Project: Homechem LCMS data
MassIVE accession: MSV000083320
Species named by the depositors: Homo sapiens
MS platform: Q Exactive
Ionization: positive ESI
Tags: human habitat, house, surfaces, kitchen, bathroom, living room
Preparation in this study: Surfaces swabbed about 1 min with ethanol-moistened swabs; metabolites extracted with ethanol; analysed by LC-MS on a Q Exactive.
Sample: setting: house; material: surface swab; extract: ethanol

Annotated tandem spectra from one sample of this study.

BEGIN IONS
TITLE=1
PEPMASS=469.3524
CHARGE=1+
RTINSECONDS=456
81.0701 197 C6H9+
83.0857 999 C6H11+
85.1014 130 C6H13+
95.0856 272 C7H11+
97.1011 57 C7H13+
109.1011 121 C8H13+
111.0805 443 C7H11O+
123.1168 57 C9H15+
129.0910 78 C7H13O2+
139.0754 62 C8H11O2+
157.0862 182 C8H13O3+
175.0966 359 C8H15O4+
213.1121 109 C11H17O4+
469.3530 571 C27H49O6+ precursor
END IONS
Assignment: Tentative composition C27H49O6+. Confidence 0.88.

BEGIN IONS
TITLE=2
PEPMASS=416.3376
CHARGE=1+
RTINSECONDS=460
81.0701 195 C6H9+
83.0857 110 C6H11+
85.1013 177 C6H13+
95.0856 264 C7H11+
97.0649 999 C6H9O+
97.1015 75 C7H13+
109.1013 165 C8H13+
115.0753 101 C6H11O2+
123.1169 78 C9H15+
125.0598 952 C7H9O2+
143.0704 746 C7H11O3+
239.2372 161 C16H31O+
381.3020 88
399.3110 131 C23H43O5+ (loss of NH3)
END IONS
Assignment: Composition C23H46NO5+; not identified further. Class: Fatty Acyls. Confidence 1.00.

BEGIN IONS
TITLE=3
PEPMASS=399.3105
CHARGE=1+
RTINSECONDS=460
79.0546 122 C6H7+
81.0700 242 C6H9+
83.0857 117 C6H11+
85.1013 159 C6H13+
95.0856 363 C7H11+
97.0649 999 C6H9O+
97.1015 93 C7H13+
107.0854 57 C8H11+
109.1012 167 C8H13+
115.0750 75 C6H11O2+
123.1176 62 C9H15+
125.0599 608 C7H9O2+
143.0702 272 C7H11O3+
239.2371 49 C16H31O+
END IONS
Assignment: Tentative composition C23H43O5+. Confidence 0.65.

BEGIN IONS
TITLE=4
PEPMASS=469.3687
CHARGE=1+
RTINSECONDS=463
81.0701 566 C6H9+
95.0856 999 C7H11+
107.0858 181 C8H11+
109.1012 353 C8H13+
121.1012 170
123.1171 177 C9H15+
135.1169 178 C10H15+
137.1327 526 C10H17+
159.1171 156 C12H15+
171.1170 187 C13H15+
185.1327 216 C14H17+
213.1640 170 C16H21+
391.3337 246
409.3468 218 C29H45O+ (loss of C2H4O2)
END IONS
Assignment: Composition C31H49O3+; not identified further. Confidence 1.00.

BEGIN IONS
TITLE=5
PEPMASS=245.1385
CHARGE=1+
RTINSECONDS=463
79.0545 132 C6H7+
81.0701 116 C6H9+
83.0856 252 C6H11+
93.0697 76 C7H9+
97.1013 999 C7H13+
107.0857 135 C8H11+
117.0699 48 C9H9+
125.0962 835
135.0805 84
153.0907 56 C9H13O2+ (loss of C3H8O3)
171.1016 130 C9H15O3+ (loss of C3H6O2)
183.8024 45
189.1121 561 C9H17O4+ (loss of C3H4O)
245.1379 476 C12H21O5+ precursor
END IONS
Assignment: Composition C12H21O5+; not identified further. Confidence 0.99.

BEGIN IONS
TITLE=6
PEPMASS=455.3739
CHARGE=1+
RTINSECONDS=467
79.0545 443 C6H7+
81.0701 528 C6H9+
83.0857 542 C6H11+
85.1013 338 C6H13+
95.0856 514 C7H11+
97.1013 918 C7H13+
107.0856 363 C8H11+
109.1014 271 C8H13+
123.1170 156 C9H15+
125.0962 594
199.1330 134 C11H19O3+
239.2384 139
313.2744 126 C19H37O3+
455.3747 999 C27H51O5+ precursor
END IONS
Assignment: Tentative composition C27H51O5+. This ion alone may not settle the call. Confidence 0.73.

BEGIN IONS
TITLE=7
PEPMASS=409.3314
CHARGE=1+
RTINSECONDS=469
85.1013 192 C6H13+
91.0541 74 C7H7+
93.0699 187 C7H9+
95.0492 609 C6H7O+
95.0855 86 C7H11+
107.0856 156 C8H11+
109.0649 103 C7H9O+
111.0806 999 C7H11O+
135.0802 270
151.0757 298 C9H11O2+
153.0909 300 C9H13O2+
163.0755 135 C10H11O2+
165.0911 273 C10H13O2+
177.0909 219 C11H13O2+
END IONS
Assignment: Composition C25H45O4+; not identified further. Confidence 0.95.

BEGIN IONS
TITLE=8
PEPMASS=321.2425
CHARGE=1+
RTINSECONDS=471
81.0701 218 C6H9+
93.0700 180 C7H9+
95.0492 505 C6H7O+
95.0857 279 C7H11+
107.0856 146 C8H11+
119.0860 166 C9H11+
145.1010 163 C11H13+
149.0966 163 C10H13O+
151.1119 999 C10H15O+
163.1121 270 C11H15O+
165.1273 308 C11H17O+
177.1279 163 C12H17O+
275.2010 294 C18H27O2+ (loss of C2H6O)
321.2424 189 C20H33O3+ precursor
END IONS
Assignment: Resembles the [M+H-H2O]+ spectrum of FA 18:3;O2 (m/z 293.2111); the precursor differs by +C2H4. That gives C20H33O3+. Reads as C2H4 more (chain two carbons longer, or two methyls). The scaffold is a hypothesis.

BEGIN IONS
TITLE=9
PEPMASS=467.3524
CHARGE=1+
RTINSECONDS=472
95.0856 999 C7H11+
107.0856 224 C8H11+
109.1014 543 C8H13+
119.0855 235 C9H11+
121.1013 275
123.1169 240 C9H15+
133.1013 260
145.1013 289 C11H13+
151.1118 228 C10H15O+
173.1324 251 C13H17+
175.1481 697 C13H19+
187.1480 754 C14H19+
201.1638 503 C15H21+
269.2262 399
END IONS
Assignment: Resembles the [M+H-H2O]+ spectrum of methyl betulonate (C=C(C)C1CCC2(C(=O)OC)CCC3(C)C(CCC4C5(C)CCC(=O)C(C)(C)C5CCC43C)C12, m/z 451.3571); the precursor differs by +O. Ion formula C31H47O3+. Treat the relationship as a lead only.

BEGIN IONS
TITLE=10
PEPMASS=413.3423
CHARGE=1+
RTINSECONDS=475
81.0701 677 C6H9+
85.1012 195 C6H13+
93.0700 194 C7H9+
95.0857 415 C7H11+
97.1012 166 C7H13+
107.0857 295 C8H11+
109.1013 217 C8H13+
121.1012 392
135.1169 999 C10H15+
149.1325 289 C11H17+
163.1483 488 C12H19+
177.1633 183 C13H21+
275.2733 699 C20H35+
413.3427 149 C28H45O2+ precursor
END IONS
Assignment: Composition C28H45O2+; not identified further. Confidence 0.96.

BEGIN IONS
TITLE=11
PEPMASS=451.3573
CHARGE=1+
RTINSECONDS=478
81.0702 343 C6H9+
95.0856 512 C7H11+
107.0855 346 C8H11+
109.1013 376 C8H13+
121.1012 328
147.1171 301 C11H15+
175.1484 385 C13H19+
187.1482 913 C14H19+
189.1638 321 C14H21+
201.1637 999 C15H21+
203.1797 476 C15H23+
241.1956 302 C18H25+
391.3361 725 C29H43+ (loss of C2H4O2)
451.3586 470 C31H47O2+ precursor
END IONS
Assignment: Putatively methyl betulonate (C31H48O3, [M+H-H2O]+): C=C(C)C1CCC2(C(=O)OC)CCC3(C)C(CCC4C5(C)CCC(=O)C(C)(C)C5CCC43C)C12. (Lipids and lipid-like molecules > Prenol lipids)

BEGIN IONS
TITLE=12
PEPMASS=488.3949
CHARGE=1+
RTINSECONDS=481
81.0700 98 C6H9+
83.0855 54 C6H11+
85.1012 82 C6H13+
95.0856 999 C7H11+
109.1013 110 C8H13+
141.0908 84 C8H13O2+
159.1014 85 C8H15O3+
215.1281 394 C11H19O4+
259.9793 56
291.2557 44
313.2733 540 C19H37O3+
349.8469 43
420.7879 46
453.3580 573 C27H49O5+ (loss of H2O + NH3)
END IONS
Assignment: Composition C27H54NO6+; not identified further. Class: Glycerolipids. Confidence 0.99.

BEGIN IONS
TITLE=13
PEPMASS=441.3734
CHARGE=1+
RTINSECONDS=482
81.0699 147 C6H9+
93.0698 117 C7H9+
95.0856 134 C7H11+
105.0700 93 C8H9+
107.0855 175 C8H11+
109.1012 169 C8H13+
121.1013 169
125.0966 102
135.1169 179 C10H15+
147.1167 123 C11H15+
149.1326 135 C11H17+
159.1171 105 C12H15+
423.3603 91
441.3733 999 C30H49O2+ precursor
END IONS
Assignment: Composition C30H49O2+; not identified further. Class: Prenol lipids. Confidence 1.00.

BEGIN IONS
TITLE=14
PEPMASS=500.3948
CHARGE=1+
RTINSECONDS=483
81.0701 233 C6H9+
95.0857 58 C7H11+
101.0596 145 C5H9O2+
107.0852 62 C8H11+
109.1012 126 C8H13+
121.1012 84
125.0598 105 C7H9O2+
145.1012 61 C11H13+
149.0962 245 C10H13O+
163.1118 176 C11H15O+
167.1067 244 C10H15O2+
191.1067 209 C12H15O2+
209.1173 999 C12H17O3+
465.3576 958 C28H49O5+ (loss of H2O + NH3)
END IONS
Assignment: Composition C28H54NO6+; not identified further. Confidence 1.00.

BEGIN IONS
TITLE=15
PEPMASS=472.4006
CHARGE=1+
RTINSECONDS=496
83.0491 40 C5H7O+
93.0699 58 C7H9+
95.0492 999 C6H7O+
111.0805 618 C7H11O+
113.0598 86 C6H9O2+
153.0908 208 C9H13O2+
END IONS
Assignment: Precursor ion composition C27H54NO5+; no structure assigned.

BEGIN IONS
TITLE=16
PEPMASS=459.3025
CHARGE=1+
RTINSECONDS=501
95.0492 39
235.0520 915 C12H12O3P+
291.1147 971 C16H20O3P+
347.1773 999 C20H28O3P+
403.2399 102 C24H36O3P+ (loss of C4H8)
END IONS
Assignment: Ion C28H44O3P+, likely [M+H]+ of C28H43O3P; structure open. Class: Benzene and substituted derivatives. Confidence 0.90.
Structure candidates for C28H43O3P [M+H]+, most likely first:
- bis(2,4-ditert-butylphenyl) hydrogen phosphite, CC(C)(C)c1ccc(OP(O)Oc2ccc(C(C)(C)C)cc2C(C)(C)C)c(C(C)(C)C)c1 (0.49)
- bis(3,5-ditert-butylphenyl) hydrogen phosphite, CC(C)(C)c1cc(OP(O)Oc2cc(C(C)(C)C)cc(C(C)(C)C)c2)cc(C(C)(C)C)c1 (0.03)
- bis(3,4-ditert-butylphenyl) hydrogen phosphite, CC(C)(C)c1ccc(OP(O)Oc2ccc(C(C)(C)C)c(C(C)(C)C)c2)cc1C(C)(C)C (0.03)
- none of these (0.45)

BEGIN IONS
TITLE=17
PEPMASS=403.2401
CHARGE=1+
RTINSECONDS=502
95.0492 89
223.1736 33
235.0520 999 C12H12O3P+
291.1147 671 C16H20O3P+
347.1772 682 C20H28O3P+ (loss of C4H8)
END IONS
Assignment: Ion C24H36O3P+, likely [M+H]+ of C24H35O3P; structure open. Class: Benzene and substituted derivatives. Confidence 0.96.
Structure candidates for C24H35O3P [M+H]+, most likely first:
- CC(C)(C)c1ccc(OP(O)Oc2ccc(C(C)(C)C)cc2C(C)(C)C)cc1 (0.12)
- CC(C)(C)c1ccc(OP(O)Oc2ccccc2C(C)(C)C)c(C(C)(C)C)c1 (0.09)
- CCCCOP(Oc1ccc(C(C)(C)C)cc1)Oc1ccc(C(C)(C)C)cc1 (in silico) (0.04)
- none of these (0.75)

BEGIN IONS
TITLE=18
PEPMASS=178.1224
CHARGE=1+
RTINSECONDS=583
91.0543 127 C7H7+ (loss of C4H9NO)
119.0492 452 C8H7O+ (loss of C3H9N)
178.1225 999 C11H16NO+ precursor
END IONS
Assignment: Composition C11H16NO+; not identified further. Confidence 0.96.
